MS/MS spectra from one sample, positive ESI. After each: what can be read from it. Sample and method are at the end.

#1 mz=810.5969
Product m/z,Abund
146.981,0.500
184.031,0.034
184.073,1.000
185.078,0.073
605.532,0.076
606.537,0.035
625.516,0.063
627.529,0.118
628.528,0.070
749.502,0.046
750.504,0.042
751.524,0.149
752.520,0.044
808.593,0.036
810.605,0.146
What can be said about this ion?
Ion C46H85NO8P+, likely [M+H]+ of C46H84NO8P; structure open. Likely class: Glycerophospholipids. RT = 7.5 min.
Peak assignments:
- m/z 184.073 C5H15NO4P+
- m/z 628.528 C40H70NO4+
- m/z 751.524 C43H76O8P+
- m/z 752.520 C42H75NO8P+
- m/z 810.605 C46H85NO8P+ precursor

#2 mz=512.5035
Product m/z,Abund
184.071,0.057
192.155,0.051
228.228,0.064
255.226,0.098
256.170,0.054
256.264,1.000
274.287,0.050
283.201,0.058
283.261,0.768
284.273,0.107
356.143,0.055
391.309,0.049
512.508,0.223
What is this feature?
The ion is C32H66NO3+. RT = 7.7 min.
Peak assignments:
- m/z 256.264 C16H34NO+
- m/z 283.261 C18H35O2+
- m/z 512.508 C32H66NO3+ precursor

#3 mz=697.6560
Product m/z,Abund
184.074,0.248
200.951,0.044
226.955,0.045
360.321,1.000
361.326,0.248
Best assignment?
The ion is C44H86N2NaO2+. This ion alone may not settle the call. RT = 8.3 min.
Peak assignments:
- m/z 360.321 C22H43NNaO+

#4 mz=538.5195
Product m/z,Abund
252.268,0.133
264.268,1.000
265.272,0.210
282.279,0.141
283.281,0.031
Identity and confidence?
[M+H]+ of Cer 18:1;O2/16:0, C34H67NO3 (rule-based lipid annotation). RT = 9.4 min.
Peak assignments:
- m/z 252.268 C17H34N+
- m/z 264.268 C18H34N+
- m/z 282.279 C18H36NO+

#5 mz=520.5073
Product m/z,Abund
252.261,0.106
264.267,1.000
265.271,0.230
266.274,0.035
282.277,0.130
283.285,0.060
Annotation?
[M+H-H2O]+ of Cer 18:1;O2/16:0, C34H67NO3 (rule-based lipid annotation). RT = 9.4 min.
Peak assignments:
- m/z 264.267 C18H34N+
- m/z 282.277 C18H36NO+

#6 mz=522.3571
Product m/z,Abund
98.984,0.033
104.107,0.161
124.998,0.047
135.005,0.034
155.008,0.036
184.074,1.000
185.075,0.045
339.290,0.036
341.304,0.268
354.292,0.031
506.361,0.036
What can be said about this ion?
lysophosphatidylcholine; LPC 18:1; C26H52NO7P; [M+H]+. The chain is known only by its carbons and double bonds. RT = 6.6 min.
Peak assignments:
- m/z 104.107 C5H14NO+
- m/z 184.074 C5H15NO4P+
- m/z 341.304 C21H41O3+

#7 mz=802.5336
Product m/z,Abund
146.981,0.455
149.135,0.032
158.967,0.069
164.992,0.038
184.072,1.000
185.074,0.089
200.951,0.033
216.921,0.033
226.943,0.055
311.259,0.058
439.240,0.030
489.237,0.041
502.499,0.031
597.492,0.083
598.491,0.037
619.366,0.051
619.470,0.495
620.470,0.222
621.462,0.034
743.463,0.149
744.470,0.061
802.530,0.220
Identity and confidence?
The ion is C44H78NNaO8P+. Likely class: Glycerophospholipids. RT = 9.3 min.
Peak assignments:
- m/z 146.981 C2H5NaO4P+
- m/z 311.259 C19H35O3+
- m/z 489.237 C25H39NaO6P+
- m/z 743.463 C41H69NaO8P+
- m/z 802.530 C44H78NNaO8P+ precursor

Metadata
Source given for the study: animalia
Acquired on: maXis
Preparation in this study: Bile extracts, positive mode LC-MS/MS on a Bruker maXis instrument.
Material: bile
Method: positive mode LC-MS/MS, maXis
Title: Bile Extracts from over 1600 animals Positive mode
